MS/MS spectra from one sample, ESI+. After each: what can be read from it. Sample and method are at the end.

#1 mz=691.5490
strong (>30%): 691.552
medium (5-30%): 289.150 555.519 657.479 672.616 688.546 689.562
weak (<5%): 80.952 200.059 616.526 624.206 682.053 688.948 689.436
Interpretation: No annotation. It comes off at 13.9 min.

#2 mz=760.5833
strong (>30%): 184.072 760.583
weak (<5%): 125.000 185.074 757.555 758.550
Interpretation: Lipid: PC 34:1 (C42H82NO8P, [M+H]+). Sum composition; the individual chains are not resolved. It comes off at 13.9 min.
Fragment ions: 760.583: precursor; 184.072: C5H15NO4P+; 125.000: C2H6O4P+

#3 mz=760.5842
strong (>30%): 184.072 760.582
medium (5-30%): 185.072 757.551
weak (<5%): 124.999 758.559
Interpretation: PC 34:1, C42H82NO8P, [M+H]+; phosphatidylcholine by its class-specific fragments. Sum composition; the individual chains are not resolved. It comes off at 13.9 min.
Fragment ions: 760.582: precursor; 184.072: C5H15NO4P+

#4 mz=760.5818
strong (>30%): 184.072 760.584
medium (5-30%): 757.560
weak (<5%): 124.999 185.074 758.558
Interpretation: PC 34:1, C42H82NO8P, [M+H]+; phosphatidylcholine by its class-specific fragments. It comes off at 14.0 min.
Fragment ions: 760.584: precursor; 184.072: C5H15NO4P+

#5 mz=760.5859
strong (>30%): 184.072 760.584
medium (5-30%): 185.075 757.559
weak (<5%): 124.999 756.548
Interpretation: Lipid: PC 34:1 (C42H82NO8P, [M+H]+). Only the total of carbons and double bonds is known. It comes off at 14.0 min.
Fragment ions: 760.584: precursor; 184.072: C5H15NO4P+

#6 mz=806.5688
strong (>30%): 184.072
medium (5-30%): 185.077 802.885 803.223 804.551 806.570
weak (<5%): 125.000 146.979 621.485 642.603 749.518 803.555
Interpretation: Likely formula C46H80NO8P ([M+H]+, ion C46H81NO8P+). Likely class: Glycerophospholipids. (p = 0.90). It comes off at 14.0 min.
Fragment ions: 806.570: precursor; 184.072: C5H15NO4P+

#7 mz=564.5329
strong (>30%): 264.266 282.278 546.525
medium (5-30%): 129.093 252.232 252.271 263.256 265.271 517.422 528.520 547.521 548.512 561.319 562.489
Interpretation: Head-group and chain ions give ceramide: Cer 18:1;O2/18:1, C36H69NO3, [M+H]+. It comes off at 14.0 min.
Fragment ions: 546.525: C36H68NO2+ (H2O lost); 282.278: C18H36NO+; 264.266: C18H34N+; 252.232: C16H30NO+

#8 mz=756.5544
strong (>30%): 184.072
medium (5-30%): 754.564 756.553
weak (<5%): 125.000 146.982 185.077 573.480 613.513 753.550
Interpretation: Likely formula C42H78NO8P ([M+H]+, ion C42H79NO8P+). Likely class: Glycerophospholipids. (p = 0.95). It comes off at 14.0 min.
Fragment ions: 756.553: precursor; 184.072: C5H15NO4P+; 125.000: C2H6O4P+

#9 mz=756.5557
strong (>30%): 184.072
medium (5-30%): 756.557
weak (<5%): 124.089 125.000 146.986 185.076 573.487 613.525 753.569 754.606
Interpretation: Likely formula C42H78NO8P ([M+H]+, ion C42H79NO8P+). Likely class: Glycerophospholipids. (p = 0.95). It comes off at 14.0 min.
Fragment ions: 756.557: precursor; 184.072: C5H15NO4P+

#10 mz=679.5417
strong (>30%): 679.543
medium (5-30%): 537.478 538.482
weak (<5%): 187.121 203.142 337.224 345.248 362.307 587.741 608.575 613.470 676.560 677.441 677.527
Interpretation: No confident match or formula. It comes off at 14.1 min.

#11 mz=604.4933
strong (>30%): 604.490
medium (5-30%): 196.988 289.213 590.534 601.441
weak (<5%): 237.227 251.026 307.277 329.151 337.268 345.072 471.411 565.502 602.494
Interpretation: Unknown. It comes off at 14.2 min.

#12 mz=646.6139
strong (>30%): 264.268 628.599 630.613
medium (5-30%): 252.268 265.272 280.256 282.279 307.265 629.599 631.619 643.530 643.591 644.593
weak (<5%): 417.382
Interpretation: Level 3: Cer 18:1;O2/24:2 | C42H79NO3 | [M+H]+. Double-bond positions are not determined. It comes off at 14.3 min.
Fragment ions: 628.599: C42H78NO2+ (H2O lost); 307.265: C20H35O2+; 282.279: C18H36NO+; 264.268: C18H34N+; 252.268: C17H34N+

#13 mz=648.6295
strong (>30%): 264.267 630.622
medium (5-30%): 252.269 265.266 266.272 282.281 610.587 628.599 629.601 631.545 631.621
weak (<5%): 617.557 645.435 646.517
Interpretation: Head-group and chain ions give ceramide: Cer 18:1;O2/24:1, C42H81NO3, [M+H]+. It comes off at 14.3 min.
Fragment ions: 264.267: C18H34N+; 252.269: C17H34N+

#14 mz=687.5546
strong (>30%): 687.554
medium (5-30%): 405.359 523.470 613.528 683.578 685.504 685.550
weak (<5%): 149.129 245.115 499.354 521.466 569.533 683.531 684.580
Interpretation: Not annotated. It comes off at 14.3 min.

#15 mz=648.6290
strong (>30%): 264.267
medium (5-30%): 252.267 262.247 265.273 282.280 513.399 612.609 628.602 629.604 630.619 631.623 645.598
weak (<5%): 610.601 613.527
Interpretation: Lipid: Cer 18:1;O2/24:1 (C42H81NO3, [M+H]+). Double-bond positions are not determined. It comes off at 14.3 min.
Fragment ions: 630.619: C42H80NO2+ (H2O lost); 612.609: C42H78NO+ (2 H2O lost); 282.280: C18H36NO+; 264.267: C18H34N+; 252.267: C17H34N+

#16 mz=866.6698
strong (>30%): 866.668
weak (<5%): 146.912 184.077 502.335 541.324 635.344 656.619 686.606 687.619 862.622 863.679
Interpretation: No annotation. It comes off at 14.4 min.

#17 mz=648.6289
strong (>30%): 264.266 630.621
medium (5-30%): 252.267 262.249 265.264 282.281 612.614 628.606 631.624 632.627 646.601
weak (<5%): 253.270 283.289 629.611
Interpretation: Cer 18:1;O2/24:1, C42H81NO3, [M+H]+; ceramide by its class-specific fragments. Double-bond positions are not determined. It comes off at 14.4 min.
Fragment ions: 630.621: C42H80NO2+ (H2O lost); 282.281: C18H36NO+; 264.266: C18H34N+; 252.267: C17H34N+

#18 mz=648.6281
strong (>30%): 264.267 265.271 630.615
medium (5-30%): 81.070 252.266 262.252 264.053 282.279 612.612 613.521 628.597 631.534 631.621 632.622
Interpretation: Level 3: Cer 18:1;O2/24:1 | C42H81NO3 | [M+H]+. It comes off at 14.4 min.
Fragment ions: 630.615: C42H80NO2+ (H2O lost); 282.279: C18H36NO+; 264.267: C18H34N+; 262.252: C18H32N+; 252.266: C17H34N+; 81.070: C6H9+

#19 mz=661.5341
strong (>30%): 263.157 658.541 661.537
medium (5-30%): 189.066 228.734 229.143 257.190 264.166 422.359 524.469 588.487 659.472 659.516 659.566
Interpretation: No annotation. It comes off at 14.4 min.

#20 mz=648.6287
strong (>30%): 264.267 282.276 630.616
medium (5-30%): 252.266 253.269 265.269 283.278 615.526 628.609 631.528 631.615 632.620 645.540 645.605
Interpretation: Level 3: Cer 18:1;O2/24:1 | C42H81NO3 | [M+H]+. Double-bond positions are not determined. It comes off at 14.4 min.
Fragment ions: 630.616: C42H80NO2+ (H2O lost); 282.276: C18H36NO+; 264.267: C18H34N+; 252.266: C17H34N+

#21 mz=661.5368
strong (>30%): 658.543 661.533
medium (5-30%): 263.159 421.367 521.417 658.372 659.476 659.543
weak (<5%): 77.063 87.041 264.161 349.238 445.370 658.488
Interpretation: Unknown. It comes off at 14.4 min.

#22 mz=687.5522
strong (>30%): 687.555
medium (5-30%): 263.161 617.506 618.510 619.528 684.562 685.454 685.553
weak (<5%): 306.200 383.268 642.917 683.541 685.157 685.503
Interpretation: No confident match or formula. It comes off at 14.4 min.

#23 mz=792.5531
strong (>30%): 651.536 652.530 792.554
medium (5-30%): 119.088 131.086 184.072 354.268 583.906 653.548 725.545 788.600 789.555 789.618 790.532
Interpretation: The ion is C45H79NO8P+. Likely class: Glycerophospholipids. (p = 0.98). It comes off at 14.5 min.
Fragment ions: 792.554: precursor; 725.545: C42H78O7P+ (C3HNO lost); 653.548: C43H73O4+; 651.536: C43H71O4+; 184.072: C5H15NO4P+; 131.086: C10H11+

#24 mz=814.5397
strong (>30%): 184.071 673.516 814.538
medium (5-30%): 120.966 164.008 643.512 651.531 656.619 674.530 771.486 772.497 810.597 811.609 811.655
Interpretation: The ion is C45H78NNaO8P+. Likely class: Glycerophospholipids. This ion alone may not settle the call. (p = 0.95). It comes off at 14.5 min.
Fragment ions: 814.538: precursor; 771.486: C43H73NaO8P+ (C2H5N lost); 164.008: C2H8NNaO4P+

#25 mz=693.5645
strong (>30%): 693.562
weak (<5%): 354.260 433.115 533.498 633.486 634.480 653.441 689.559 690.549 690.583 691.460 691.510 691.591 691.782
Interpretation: Not annotated. It comes off at 14.6 min.

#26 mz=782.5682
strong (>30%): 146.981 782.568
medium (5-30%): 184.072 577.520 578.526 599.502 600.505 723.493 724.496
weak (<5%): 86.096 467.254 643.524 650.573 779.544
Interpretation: Likely formula C42H82NO8P ([M+Na]+, ion C42H82NNaO8P+). Likely class: Glycerophospholipids. (p = 0.94). It comes off at 14.6 min.
Fragment ions: 782.568: precursor; 723.493: C39H73NaO8P+ (C3H9N lost); 577.520: C37H69O4+; 467.254: C23H41NaO6P+; 146.981: C2H5NaO4P+; 86.096: C5H12N+

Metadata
Sample origin: Mus musculus
MS platform: maXis
Preparation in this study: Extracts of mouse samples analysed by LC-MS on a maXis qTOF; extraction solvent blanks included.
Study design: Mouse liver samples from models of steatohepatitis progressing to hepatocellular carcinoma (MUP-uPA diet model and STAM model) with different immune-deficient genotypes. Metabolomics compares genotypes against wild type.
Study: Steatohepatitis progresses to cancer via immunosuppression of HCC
Tags: HCC, NAFLD, NASH
Repository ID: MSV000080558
